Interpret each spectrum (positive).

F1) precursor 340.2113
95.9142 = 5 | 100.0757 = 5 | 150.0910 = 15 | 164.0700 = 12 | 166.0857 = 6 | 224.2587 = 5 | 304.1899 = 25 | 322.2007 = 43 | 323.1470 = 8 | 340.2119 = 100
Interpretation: Assigned ions: 322.2007 C18H28NO4+, 304.1899 C18H26NO3+, 166.0857 C9H12NO2+, 164.0700 C9H10NO2+, 150.0910 C9H12NO+, 100.0757 C5H10NO+. C18H30NO5+; most likely C18H29NO5 as [M+H]+. No structure assigned. Retention 177 s.

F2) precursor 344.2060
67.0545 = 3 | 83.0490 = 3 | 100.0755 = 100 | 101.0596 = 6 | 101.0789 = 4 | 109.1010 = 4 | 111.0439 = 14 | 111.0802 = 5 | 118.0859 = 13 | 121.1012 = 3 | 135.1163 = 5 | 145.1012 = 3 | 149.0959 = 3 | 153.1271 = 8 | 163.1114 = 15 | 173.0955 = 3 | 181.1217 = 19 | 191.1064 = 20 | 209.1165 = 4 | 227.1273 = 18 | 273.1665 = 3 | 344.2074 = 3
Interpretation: Main product ions: 181.1217 C11H17O2+, 100.0755 C5H10NO+. C17H30NO6+; most likely C17H29NO6 as [M+H]+. No structure assigned. Retention 205 s.

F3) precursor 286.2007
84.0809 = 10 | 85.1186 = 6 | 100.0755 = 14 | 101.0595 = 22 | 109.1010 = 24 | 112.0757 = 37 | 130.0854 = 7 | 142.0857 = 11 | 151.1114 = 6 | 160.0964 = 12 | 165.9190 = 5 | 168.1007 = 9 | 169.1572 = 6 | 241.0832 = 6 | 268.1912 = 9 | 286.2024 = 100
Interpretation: Peaks explained: 112.0757 C6H10NO+, 109.1010 C8H13+, 101.0595 C5H9O2+, 100.0755 C5H10NO+. The ion is C15H28NO4+. Retention 137 s.

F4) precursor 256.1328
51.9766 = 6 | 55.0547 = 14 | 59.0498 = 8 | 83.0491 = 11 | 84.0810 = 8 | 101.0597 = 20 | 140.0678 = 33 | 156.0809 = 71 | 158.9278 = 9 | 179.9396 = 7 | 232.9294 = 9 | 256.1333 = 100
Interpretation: C16H18NO2+; most likely C16H18NO2 as [M]+. No structure assigned. Retention 144 s.
Possible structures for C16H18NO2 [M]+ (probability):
  O=C(O)CCCC[n+]1ccc(-c2ccccc2)cc1 (in silico), p=18%
  O=C(O)CCCC[n+]1cccc(-c2ccccc2)c1 (in silico), p=3%
  not listed, p=79%

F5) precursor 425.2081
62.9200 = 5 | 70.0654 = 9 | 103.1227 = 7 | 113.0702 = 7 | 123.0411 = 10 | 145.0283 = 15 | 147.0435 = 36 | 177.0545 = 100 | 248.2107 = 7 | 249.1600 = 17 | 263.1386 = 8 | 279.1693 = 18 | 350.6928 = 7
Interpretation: Main product ions: 279.1693 C15H23N2O3+, 249.1600 C14H21N2O2+, 177.0545 C10H9O3+, 147.0435 C9H7O2+. C24H29N2O5+; most likely C24H28N2O5 as [M+H]+. No structure assigned. Likely class: Cinnamic acids and derivatives. Retention 234 s.
Possible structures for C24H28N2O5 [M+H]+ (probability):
  COc1cc(C=CC(=O)NCCCCCNC(=O)C=Cc2ccc(O)cc2)ccc1O (in silico), p=22%
  not listed, p=78%

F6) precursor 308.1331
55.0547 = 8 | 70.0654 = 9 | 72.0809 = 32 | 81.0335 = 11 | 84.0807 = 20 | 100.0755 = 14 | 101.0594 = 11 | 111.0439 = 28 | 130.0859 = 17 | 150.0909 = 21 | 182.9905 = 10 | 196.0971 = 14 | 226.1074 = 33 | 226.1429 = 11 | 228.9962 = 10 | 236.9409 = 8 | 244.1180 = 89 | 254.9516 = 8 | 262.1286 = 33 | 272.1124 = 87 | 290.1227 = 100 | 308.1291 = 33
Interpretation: C12H22NO8+; most likely C12H21NO8 as [M+H]+. No structure assigned. Retention 23 s.

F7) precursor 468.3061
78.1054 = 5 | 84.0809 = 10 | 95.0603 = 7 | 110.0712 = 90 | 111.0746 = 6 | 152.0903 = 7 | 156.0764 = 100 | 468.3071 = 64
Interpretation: Peaks explained: 156.0764 C6H10N3O2+, 110.0712 C5H8N3+, 95.0603 C5H7N2+, 84.0809 C5H10N+. The ion is C24H42N3O6+. Retention 218 s.

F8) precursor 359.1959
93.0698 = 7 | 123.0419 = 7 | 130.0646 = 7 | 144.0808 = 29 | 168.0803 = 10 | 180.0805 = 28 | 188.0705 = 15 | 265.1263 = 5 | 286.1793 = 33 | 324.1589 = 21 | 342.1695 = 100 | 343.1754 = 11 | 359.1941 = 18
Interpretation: Best ion formula, uncertain: C20H27N2O4+. Retention 211 s.

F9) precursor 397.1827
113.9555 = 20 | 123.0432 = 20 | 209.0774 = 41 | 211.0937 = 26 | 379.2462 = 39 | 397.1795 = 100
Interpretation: Peaks explained: 211.0937 C9H16NaO4+, 209.0774 C9H14NaO4+. The ion is C18H30NaO8+. Retention 222 s.
Possible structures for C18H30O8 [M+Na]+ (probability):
  tetraethyl hexane-1,1,6,6-tetracarboxylate, CCOC(=O)C(CCCCC(C(=O)OCC)C(=O)OCC)C(=O)OCC, p=37%
  not listed, p=63%

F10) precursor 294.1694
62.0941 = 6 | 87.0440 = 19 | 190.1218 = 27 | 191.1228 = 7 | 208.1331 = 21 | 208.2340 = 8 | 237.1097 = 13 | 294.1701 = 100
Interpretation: Assigned ions: 208.1331 C12H18NO2+, 190.1218 C12H16NO+, 87.0440 C4H7O2+. The ion is C16H24NO4+. Retention 139 s.

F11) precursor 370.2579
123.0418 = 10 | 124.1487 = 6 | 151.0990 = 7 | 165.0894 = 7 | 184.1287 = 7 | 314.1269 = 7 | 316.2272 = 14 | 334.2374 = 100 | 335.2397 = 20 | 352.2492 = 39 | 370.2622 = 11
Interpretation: Fragments: 334.2374 C20H32NO3+, 316.2272 C20H30NO2+. The ion is C20H36NO5+. Retention 251 s.

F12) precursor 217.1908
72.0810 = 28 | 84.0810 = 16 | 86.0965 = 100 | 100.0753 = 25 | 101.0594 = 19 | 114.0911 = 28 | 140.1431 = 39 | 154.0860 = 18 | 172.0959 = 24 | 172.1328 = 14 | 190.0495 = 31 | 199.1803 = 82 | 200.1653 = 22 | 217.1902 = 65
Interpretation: C11H25N2O2+; most likely C11H24N2O2 as [M+H]+. No structure assigned. Retention 35 s.

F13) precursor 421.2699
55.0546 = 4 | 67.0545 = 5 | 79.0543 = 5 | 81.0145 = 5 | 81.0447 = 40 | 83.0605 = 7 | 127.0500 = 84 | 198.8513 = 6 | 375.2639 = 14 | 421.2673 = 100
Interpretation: Fragment formulas: 127.0500 C5H7N2O2+, 81.0447 C4H5N2+. The ion is C23H37N2O5+. Retention 262 s.

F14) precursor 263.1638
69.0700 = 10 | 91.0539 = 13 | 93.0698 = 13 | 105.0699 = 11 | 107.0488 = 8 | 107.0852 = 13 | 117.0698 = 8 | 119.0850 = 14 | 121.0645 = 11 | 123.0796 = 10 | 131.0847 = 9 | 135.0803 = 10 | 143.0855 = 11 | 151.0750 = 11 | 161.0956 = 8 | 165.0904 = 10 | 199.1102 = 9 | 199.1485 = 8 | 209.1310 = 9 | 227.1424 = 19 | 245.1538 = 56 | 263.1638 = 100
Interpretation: The ion is C16H23O3+. Retention 200 s.

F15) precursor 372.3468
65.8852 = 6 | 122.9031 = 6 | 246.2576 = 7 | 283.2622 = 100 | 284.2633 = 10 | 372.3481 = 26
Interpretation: The ion is C22H46NO3+. Retention 418 s.

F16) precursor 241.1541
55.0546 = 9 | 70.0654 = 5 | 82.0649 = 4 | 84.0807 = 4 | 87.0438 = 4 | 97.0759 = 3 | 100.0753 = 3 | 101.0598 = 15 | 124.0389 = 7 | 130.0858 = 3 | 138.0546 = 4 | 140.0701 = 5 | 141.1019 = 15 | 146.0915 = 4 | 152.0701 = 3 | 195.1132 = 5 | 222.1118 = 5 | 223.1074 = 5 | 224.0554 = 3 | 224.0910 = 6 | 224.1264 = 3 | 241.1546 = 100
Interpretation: C12H21N2O3+; most likely C12H20N2O3 as [M+H]+. No structure assigned. Retention 31 s.

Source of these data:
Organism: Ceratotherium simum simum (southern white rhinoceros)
Instrument: Q Exactive
Study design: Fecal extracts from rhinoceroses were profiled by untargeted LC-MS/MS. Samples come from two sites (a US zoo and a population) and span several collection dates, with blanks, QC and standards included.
Extract: methanol-water (1:1)
Material: feces
Setting: zoo
Method: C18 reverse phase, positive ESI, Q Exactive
Health: healthy
Sex: female
Latitude and longitude as deposited: 32.88 N, 117.23 W
Study: SD Zoo - Rhino fecal samples 2019
Accession: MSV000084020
